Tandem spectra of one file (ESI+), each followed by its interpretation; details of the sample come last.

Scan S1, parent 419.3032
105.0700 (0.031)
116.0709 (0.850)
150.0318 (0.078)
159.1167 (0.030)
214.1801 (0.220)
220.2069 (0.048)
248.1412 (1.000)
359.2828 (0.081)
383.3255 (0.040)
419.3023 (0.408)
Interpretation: Unknown. Elutes at 9.5 min.

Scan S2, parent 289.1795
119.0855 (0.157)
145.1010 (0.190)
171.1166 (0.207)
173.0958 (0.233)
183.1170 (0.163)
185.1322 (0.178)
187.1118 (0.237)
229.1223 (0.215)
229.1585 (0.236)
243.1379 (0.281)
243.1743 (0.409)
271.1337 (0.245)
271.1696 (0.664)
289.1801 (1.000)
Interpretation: The ion is C18H25O3+. Estimated probability 0.98. Elutes at 8.9 min.

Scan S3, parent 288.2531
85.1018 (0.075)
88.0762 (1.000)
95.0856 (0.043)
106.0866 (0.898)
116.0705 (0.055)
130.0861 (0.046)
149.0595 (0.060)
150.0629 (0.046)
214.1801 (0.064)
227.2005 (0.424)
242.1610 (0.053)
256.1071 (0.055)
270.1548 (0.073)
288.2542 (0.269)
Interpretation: [M+H]+ of C16H33NO3: Lauryl diethanolamide, CCCCCCCCCCCC(=O)N(CCO)CCO, or an isomer much like it. Likely class: Fatty Acyls. Estimated probability 0.95. Elutes at 9.2 min.
Possible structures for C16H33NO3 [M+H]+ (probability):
  Lauryl diethanolamide, CCCCCCCCCCCC(=O)N(CCO)CCO: 13%
  something else: 87%

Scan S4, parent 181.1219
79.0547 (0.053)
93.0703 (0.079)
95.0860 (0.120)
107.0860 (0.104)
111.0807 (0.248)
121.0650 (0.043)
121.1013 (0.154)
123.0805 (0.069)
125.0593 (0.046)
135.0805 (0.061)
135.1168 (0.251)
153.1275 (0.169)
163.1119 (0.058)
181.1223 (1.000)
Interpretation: C11H17O2+; most likely C11H16O2 as [M+H]+. No structure assigned. Estimated probability 0.87. Elutes at 9.4 min.

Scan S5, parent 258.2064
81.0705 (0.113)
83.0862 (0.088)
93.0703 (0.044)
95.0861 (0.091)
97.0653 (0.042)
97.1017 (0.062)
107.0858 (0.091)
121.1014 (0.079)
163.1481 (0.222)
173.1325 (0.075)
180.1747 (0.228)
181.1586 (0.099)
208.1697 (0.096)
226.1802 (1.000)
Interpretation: C14H28NO3+; most likely C14H27NO3 as [M+H]+. No structure assigned. Likely class: Fatty Acyls. Estimated probability 0.99. Elutes at 9.1 min.
Possible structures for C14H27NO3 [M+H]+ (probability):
  COC(=O)CCCCCCCCCCCC(N)=O (in silico): 9%
  14-amino-14-oxotetradecanoic acid, NC(=O)CCCCCCCCCCCCC(=O)O (in silico): 3%
  something else: 88%

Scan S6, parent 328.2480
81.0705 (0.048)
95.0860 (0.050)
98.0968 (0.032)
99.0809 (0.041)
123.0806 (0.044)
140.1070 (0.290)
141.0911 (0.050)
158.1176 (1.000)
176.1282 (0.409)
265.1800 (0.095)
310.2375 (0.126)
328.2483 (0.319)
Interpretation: C18H33NO4, [M+H]+: CC(C)CC1NC(=O)CCCCCCCC(C)OC(=O)CC1O or an isomer (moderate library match). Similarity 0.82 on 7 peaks. Elutes at 8.9 min.

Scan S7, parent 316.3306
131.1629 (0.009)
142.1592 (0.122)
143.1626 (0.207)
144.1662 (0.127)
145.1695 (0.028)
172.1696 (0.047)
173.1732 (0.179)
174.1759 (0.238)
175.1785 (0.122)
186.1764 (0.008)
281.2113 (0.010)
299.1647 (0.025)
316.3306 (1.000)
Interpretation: Not annotated. Elutes at 9.5 min.

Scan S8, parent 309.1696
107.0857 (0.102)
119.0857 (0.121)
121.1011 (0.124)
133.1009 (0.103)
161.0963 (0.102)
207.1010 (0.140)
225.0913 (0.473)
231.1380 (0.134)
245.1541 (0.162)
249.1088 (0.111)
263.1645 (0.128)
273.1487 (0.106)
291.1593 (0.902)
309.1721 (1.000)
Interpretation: The ion is C17H25O5+. Estimated probability 0.99. Elutes at 9.1 min.

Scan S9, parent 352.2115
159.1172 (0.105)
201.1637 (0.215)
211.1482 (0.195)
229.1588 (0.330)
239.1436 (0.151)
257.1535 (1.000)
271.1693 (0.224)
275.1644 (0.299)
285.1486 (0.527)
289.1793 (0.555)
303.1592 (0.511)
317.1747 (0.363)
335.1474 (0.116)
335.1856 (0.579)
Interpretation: C19H30NO5+; most likely C19H26O5 as [M+NH4]+. No structure assigned. Estimated probability 1.00. Elutes at 8.8 min.

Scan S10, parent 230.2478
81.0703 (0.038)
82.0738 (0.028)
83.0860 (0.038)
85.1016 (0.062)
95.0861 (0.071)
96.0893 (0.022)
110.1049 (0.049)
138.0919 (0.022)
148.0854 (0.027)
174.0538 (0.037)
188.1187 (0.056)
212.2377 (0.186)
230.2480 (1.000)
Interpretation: The ion is C14H32NO+. Estimated probability 0.97. Elutes at 9.1 min.

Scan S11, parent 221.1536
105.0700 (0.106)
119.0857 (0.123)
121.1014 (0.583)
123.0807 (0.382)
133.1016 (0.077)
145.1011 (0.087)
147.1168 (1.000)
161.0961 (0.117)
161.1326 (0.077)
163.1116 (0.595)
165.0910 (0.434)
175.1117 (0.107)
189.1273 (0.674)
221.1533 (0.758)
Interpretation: The ion is C14H21O2+. Estimated probability 1.00. Elutes at 8.9 min.

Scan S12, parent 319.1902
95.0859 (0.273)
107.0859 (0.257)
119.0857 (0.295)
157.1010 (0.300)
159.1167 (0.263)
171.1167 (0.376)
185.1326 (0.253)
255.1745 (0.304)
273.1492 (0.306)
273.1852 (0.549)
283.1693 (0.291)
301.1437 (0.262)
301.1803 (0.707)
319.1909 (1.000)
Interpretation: The ion is C19H27O4+. Estimated probability 1.00. Elutes at 9.0 min.

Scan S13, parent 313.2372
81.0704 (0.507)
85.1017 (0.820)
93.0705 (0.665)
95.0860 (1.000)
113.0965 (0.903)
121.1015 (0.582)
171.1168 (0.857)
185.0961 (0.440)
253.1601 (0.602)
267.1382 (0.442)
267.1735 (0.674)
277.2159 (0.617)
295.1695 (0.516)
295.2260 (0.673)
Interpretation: The ion is C18H33O4+. Estimated probability 0.99. Elutes at 9.1 min.

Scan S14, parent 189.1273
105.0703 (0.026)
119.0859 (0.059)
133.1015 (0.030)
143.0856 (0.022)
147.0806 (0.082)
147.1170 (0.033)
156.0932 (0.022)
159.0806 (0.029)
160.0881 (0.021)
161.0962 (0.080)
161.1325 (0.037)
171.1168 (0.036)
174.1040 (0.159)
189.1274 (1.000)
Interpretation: The ion is C13H17O+. Estimated probability 1.00. Elutes at 9.0 min.

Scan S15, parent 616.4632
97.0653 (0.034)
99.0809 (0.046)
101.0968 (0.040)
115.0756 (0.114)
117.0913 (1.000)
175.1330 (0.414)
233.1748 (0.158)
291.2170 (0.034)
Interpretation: [M+NH4]+ of C30H62O11: PPG (10), CC(O)COC(C)COC(C)COC(C)COC(C)COC(C)COC(C)COC(C)COC(C)COC(C)CO, or an isomer much like it. Likely class: Organooxygen compounds. Estimated probability 0.94. Elutes at 9.1 min.
Possible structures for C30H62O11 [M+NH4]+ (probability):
  PPG (10), CC(O)COC(C)COC(C)COC(C)COC(C)COC(C)COC(C)COC(C)COC(C)COC(C)CO: 48%
  CC(O)COC(C)COC(C)COC(C)COC(C)COCC(C)OCC(C)OCC(C)OCC(C)OCC(C)O: 10%
  something else: 42%

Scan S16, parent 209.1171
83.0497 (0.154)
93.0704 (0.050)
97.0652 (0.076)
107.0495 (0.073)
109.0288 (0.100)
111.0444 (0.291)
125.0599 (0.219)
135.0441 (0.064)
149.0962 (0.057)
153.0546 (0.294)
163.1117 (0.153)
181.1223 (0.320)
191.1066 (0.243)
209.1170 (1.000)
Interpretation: The ion is C12H17O3+. Estimated probability 1.00. Elutes at 9.2 min.

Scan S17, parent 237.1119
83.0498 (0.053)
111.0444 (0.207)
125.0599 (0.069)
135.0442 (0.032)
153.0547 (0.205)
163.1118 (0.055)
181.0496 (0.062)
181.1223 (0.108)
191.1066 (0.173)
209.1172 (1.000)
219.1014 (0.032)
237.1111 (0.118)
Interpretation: The ion is C13H17O4+. Estimated probability 0.99. Elutes at 9.2 min.

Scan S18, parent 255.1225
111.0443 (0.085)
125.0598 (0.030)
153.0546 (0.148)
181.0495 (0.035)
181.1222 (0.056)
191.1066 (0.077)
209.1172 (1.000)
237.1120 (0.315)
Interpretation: C13H19O5+; most likely C13H18O5 as [M+H]+. No structure assigned. Estimated probability 0.96. Elutes at 9.2 min.
Possible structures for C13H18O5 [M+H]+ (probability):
  CC(=O)C(CC(=O)O)C1=C(O)CC(C)(C)CC1=O: 26%
  CC1(C)CC(=O)C(=C(O)CCCC(=O)O)C(=O)C1: 22%
  CC1(C)CC2(C)CC(=O)C1C(C(=O)O)C2C(=O)O: 9%
  something else: 43%

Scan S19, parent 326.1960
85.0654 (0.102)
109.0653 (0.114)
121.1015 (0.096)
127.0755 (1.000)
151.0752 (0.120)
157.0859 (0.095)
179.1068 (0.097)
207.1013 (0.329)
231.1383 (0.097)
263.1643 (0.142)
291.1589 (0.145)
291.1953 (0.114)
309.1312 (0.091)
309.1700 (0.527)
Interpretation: C17H28NO5+; most likely C17H24O5 as [M+NH4]+. No structure assigned. Estimated probability 0.92. Elutes at 9.2 min.

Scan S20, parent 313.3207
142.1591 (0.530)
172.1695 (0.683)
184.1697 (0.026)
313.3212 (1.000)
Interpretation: C19H41N2O+; most likely C19H40N2O as [M+H]+. No structure assigned. Likely class: Carboxylic acids and derivatives. Estimated probability 1.00. Elutes at 9.4 min.
Possible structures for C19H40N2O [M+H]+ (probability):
  CCCCCCCCNCCC(=O)NCCCCCCCC (in silico): 10%
  something else: 90%

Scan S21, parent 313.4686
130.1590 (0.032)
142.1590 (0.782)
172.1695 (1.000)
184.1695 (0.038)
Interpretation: Not annotated. Elutes at 9.5 min.

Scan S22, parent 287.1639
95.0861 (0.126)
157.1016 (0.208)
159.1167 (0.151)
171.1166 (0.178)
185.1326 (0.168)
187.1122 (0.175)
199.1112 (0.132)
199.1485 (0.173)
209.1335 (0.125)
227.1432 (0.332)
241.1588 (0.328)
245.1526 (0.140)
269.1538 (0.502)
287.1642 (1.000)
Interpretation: The ion is C18H23O3+. Estimated probability 1.00. Elutes at 9.3 min.

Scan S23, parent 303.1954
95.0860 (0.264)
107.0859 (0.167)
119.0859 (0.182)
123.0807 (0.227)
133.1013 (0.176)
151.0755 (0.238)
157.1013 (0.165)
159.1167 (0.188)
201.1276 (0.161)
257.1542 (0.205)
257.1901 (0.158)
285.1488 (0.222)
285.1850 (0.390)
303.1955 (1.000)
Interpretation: The ion is C19H27O3+. Estimated probability 1.00. Elutes at 9.6 min.

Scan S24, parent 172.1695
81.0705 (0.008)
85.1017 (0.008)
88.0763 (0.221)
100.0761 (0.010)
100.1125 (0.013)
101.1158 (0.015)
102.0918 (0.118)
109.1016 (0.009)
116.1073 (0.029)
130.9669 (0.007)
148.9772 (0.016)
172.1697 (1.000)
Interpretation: C10H22NO+; most likely C10H21NO as [M+H]+. No structure assigned. Estimated probability 0.97. Elutes at 9.1 min.
Possible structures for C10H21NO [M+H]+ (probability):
  Decanamide, CCCCCCCCCC(N)=O: 12%
  N,N-Dimethyloctanamide, CCCCCCCC(=O)N(C)C: 7%
  something else: 81%

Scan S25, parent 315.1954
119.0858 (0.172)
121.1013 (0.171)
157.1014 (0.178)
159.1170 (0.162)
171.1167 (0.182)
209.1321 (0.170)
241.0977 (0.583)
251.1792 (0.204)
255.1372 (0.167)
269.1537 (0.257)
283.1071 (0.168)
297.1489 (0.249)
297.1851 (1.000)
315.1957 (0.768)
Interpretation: The ion is C20H27O3+. Estimated probability 1.00. Elutes at 9.1 min.

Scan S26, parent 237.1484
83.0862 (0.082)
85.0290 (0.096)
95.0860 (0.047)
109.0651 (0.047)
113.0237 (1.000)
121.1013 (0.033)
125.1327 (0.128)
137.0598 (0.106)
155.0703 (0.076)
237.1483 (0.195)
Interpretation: The ion is C14H21O3+. Estimated probability 1.00. Elutes at 9.3 min.

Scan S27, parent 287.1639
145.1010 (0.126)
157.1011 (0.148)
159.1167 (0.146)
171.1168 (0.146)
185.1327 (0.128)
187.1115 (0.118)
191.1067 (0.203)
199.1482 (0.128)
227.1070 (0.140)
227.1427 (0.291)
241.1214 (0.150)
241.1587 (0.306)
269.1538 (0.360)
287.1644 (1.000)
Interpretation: The ion is C18H23O3+. Estimated probability 1.00. Elutes at 8.9 min.

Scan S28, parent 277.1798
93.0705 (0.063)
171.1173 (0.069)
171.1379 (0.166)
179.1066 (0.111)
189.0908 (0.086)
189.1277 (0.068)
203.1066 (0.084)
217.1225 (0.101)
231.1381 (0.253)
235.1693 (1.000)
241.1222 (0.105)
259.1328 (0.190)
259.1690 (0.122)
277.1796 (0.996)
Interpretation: The ion is C17H25O3+. Estimated probability 0.99. Elutes at 9.0 min.

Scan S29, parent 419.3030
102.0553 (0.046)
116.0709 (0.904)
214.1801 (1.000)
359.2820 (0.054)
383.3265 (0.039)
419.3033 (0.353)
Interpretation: Unassigned. Elutes at 9.2 min.

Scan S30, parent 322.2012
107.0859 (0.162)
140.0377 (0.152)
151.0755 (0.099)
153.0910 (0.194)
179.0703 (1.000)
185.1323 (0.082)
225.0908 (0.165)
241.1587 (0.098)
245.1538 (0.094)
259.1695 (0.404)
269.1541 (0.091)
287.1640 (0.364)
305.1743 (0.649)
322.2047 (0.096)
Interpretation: C18H28NO4+; most likely C18H24O4 as [M+NH4]+. No structure assigned. Estimated probability 0.96. Elutes at 9.0 min.

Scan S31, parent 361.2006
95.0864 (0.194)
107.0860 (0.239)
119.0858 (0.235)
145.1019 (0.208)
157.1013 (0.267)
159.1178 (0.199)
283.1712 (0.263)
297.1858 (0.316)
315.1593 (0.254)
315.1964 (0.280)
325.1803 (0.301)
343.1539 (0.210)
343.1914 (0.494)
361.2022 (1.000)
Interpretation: The ion is C21H29O5+. Estimated probability 1.00. Elutes at 8.9 min.

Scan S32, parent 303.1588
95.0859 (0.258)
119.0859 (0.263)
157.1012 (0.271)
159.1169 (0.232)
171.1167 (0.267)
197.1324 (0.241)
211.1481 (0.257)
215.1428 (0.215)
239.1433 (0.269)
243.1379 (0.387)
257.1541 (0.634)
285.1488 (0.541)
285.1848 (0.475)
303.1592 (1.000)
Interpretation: The ion is C18H23O4+. Estimated probability 1.00. Elutes at 9.3 min.

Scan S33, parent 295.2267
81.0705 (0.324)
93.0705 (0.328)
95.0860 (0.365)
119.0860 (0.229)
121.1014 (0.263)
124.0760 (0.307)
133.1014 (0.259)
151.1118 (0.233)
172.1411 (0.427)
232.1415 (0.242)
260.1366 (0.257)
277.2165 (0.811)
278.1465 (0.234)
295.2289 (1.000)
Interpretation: The ion is C18H31O3+. Estimated probability 1.00. Elutes at 9.0 min.

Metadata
Source given for the study: environmental samples
Mass spectrometer: Q Exactive
Preparation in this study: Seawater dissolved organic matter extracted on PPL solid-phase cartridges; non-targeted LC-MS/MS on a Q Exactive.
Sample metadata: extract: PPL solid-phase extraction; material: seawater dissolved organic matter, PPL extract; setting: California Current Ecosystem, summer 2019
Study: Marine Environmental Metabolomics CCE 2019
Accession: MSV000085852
